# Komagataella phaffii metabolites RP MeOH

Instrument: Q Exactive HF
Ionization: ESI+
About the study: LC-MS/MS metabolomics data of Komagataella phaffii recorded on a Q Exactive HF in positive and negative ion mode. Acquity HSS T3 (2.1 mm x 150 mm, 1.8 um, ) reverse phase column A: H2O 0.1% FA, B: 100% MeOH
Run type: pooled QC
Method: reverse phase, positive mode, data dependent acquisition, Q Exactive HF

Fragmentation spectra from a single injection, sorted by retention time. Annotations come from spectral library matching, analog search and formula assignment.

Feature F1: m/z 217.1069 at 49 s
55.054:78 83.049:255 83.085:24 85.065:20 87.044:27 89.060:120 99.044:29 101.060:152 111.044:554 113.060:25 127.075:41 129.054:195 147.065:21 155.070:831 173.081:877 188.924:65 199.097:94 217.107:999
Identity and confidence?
Fragments: 173.081 C8H13O4+, 155.070 C8H11O3+, 129.054 C6H9O3+, 111.044 C6H7O2+, 101.060 C5H9O2+, 83.049 C5H7O+. Ion formula C10H17O5+; adduct and structure open.

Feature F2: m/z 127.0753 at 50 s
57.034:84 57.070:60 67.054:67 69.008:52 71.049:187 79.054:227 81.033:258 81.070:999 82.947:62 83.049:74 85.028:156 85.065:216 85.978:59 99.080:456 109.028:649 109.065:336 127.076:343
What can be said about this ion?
Main product ions: 99.080 C6H11O+, 81.070 C6H9+. C7H11O2+; most likely C7H10O2 as [M+H]+. No structure assigned.
Candidates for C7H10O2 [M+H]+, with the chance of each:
CC1CC(C)C(=O)C1=O, p=7%
2-oxohept-3-enal, CCCC=CC(=O)C=O, p=7%
4-propyl-2H-furan-5-one, CCCC1=CCOC1=O, p=6%
6-hydroxy-2-methylhexa-2,4-dienal, CC(C=O)=CC=CCO, p=4%
something else, p=76%

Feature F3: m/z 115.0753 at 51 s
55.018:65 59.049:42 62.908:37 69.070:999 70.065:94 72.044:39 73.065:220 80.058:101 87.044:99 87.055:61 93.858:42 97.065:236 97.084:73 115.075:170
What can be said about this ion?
Fragments: 97.065 C6H9O+, 69.070 C5H9+. C6H11O2+; most likely C6H10O2 as [M+H]+. No structure assigned.
Candidates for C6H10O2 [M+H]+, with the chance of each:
Caprolactone, O=C1CCCCCO1, p=16%
3-hexenoic acid, CCC=CCC(=O)O, p=10%
5-Hexanolide, CC1CCCC(=O)O1, p=8%
something else, p=66%

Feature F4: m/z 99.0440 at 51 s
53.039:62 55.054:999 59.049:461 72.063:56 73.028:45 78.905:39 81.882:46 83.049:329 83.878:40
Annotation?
Fragment formulas: 55.054 C4H7+, 53.039 C4H5+. Ion formula C5H7O2+; adduct and structure open.

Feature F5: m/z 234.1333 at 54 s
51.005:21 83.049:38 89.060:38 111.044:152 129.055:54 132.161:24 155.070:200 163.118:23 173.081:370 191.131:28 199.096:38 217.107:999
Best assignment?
Fragments: 217.107 C10H17O5+, 173.081 C8H13O4+, 155.070 C8H11O3+, 111.044 C6H7O2+. Ion formula C10H20NO5+; adduct and structure open.

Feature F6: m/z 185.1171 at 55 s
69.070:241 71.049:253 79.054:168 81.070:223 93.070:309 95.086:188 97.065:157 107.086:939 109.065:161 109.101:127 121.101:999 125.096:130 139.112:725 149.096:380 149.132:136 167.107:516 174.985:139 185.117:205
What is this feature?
Fragment formulas: 139.112 C9H15O+, 121.101 C9H13+, 107.086 C8H11+. Ion formula C10H17O3+; adduct and structure open.

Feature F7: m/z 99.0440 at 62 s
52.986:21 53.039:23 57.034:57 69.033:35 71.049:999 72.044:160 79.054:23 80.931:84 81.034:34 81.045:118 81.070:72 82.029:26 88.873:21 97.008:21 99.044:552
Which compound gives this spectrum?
Fragment formulas: 71.049 C4H7O+, 57.034 C3H5O+. Ion formula C5H7O2+; adduct and structure open.
Candidates, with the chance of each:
Levulinic acid, CC(=O)CCC(=O)O as [M+H-H2O]+, p=30%
2-methylbut-2-enedial, CC(C=O)=CC=O as [M+H]+, p=5%
alpha-Angelica lactone, CC1=CCC(=O)O1 as [M+H]+, p=3%
something else, p=62%

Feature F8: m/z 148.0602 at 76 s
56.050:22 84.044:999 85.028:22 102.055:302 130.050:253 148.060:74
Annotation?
Peaks explained: 130.050 C5H8NO3+, 102.055 C4H8NO2+, 84.044 C4H6NO+. [M+H]+ of glutamic acid (C5H9NO4); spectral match. NC(CCC(=O)O)C(=O)O

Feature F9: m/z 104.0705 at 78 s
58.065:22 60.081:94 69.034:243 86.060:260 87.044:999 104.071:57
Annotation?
Fragments: 87.044 C4H7O2+, 86.060 C4H8NO+, 69.034 C4H5O+, 60.081 C3H10N+. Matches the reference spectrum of gamma-Aminobutyric acid. Formula C4H9NO2, ion [M+H]+, structure NCCCC(=O)O. Alternative with the same formula: 3-aminoisobutanoic acid (CC(CN)C(=O)O).

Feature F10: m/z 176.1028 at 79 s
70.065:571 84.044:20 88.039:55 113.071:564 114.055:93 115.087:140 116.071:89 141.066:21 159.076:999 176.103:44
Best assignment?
The precursor loses H3N (ammonia) to 159.076. [M+H]+ of Citrulline (C6H13N3O3); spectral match. NC(=O)NCCCC(N)C(=O)O

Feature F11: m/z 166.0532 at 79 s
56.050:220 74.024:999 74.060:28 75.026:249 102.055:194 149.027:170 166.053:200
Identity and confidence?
Main product ions: 74.024 C2H4NO2+, 56.050 C3H6N+. Neutral formula C5H11NO3S ([M+H]+); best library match Methionine sulfoxide, SMILES CS(=O)CCC(N)C(=O)O.

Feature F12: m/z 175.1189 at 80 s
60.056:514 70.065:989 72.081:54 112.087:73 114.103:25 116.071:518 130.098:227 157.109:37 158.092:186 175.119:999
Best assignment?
Peaks explained: 116.071 C5H10NO2+, 70.065 C4H8N+. Arginine, C6H14N4O2, [M+H]+, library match (level 2). SMILES N=C(N)NCCCC(N)C(=O)O

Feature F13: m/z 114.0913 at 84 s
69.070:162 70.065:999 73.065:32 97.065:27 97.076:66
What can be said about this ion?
C6H12NO+; most likely C6H11NO as [M+H]+. No structure assigned.
Candidates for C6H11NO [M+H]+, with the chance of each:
2,4,5-trimethyl-2,5-dihydro-1,3-oxazole, CC1=NC(C)OC1C, p=31%
something else, p=69%

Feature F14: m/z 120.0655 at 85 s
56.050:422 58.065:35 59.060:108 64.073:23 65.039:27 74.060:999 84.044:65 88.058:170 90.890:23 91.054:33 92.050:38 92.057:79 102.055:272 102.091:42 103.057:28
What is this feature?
Assigned ions: 102.055 C4H8NO2+, 84.044 C4H6NO+, 74.060 C3H8NO+, 56.050 C3H6N+. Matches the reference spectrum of threonine. Formula C4H9NO3, ion [M+H]+, structure CC(O)C(N)C(=O)O. Could also be N-Methylserine (CNC(CO)C(=O)O).

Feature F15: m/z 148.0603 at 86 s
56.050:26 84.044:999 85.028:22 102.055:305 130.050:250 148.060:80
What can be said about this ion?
Losses: H2O (water) to 130.050, CH2O2 (formic acid (or H2O + CO)) to 102.055. [M+H]+, C5H9NO4, OC(=O)C(N)CCC(=O)O, glutamic acid [level 2]

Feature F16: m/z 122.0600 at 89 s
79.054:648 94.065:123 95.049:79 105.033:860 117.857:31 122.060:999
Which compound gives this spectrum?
Fragments: 105.033 C7H5O+, 95.049 C6H7O+, 94.065 C6H8N+, 79.054 C6H7+. Ion formula C7H8NO+; adduct and structure open.

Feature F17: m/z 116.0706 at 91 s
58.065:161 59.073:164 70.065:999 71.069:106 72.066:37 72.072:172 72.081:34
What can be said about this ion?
Fragment formulas: 70.065 C4H8N+, 58.065 C3H8N+. Ion formula C5H10NO2+; adduct and structure open. May be an in-source fragment.

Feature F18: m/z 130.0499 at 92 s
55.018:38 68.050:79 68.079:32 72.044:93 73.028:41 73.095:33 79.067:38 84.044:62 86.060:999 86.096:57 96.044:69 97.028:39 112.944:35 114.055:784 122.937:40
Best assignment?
Peaks explained: 86.060 C4H8NO+, 84.044 C4H6NO+, 72.044 C3H6NO+, 68.050 C4H6N+. Ion formula C5H8NO3+; adduct and structure open.

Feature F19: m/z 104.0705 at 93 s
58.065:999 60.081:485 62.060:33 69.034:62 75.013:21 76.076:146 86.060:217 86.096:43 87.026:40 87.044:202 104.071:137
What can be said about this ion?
Assigned ions: 86.060 C4H8NO+, 60.081 C3H10N+, 58.065 C3H8N+. C4H10NO2+; most likely C4H9NO2 as [M+H]+. No structure assigned.

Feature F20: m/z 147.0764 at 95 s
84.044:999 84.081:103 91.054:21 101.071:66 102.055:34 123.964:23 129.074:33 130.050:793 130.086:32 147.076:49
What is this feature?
Losses: H3N (ammonia) to 130.050. Level 2: Glutamine | C5H10N2O3 | [M+H]+ | NC(=O)CCC(N)C(=O)O
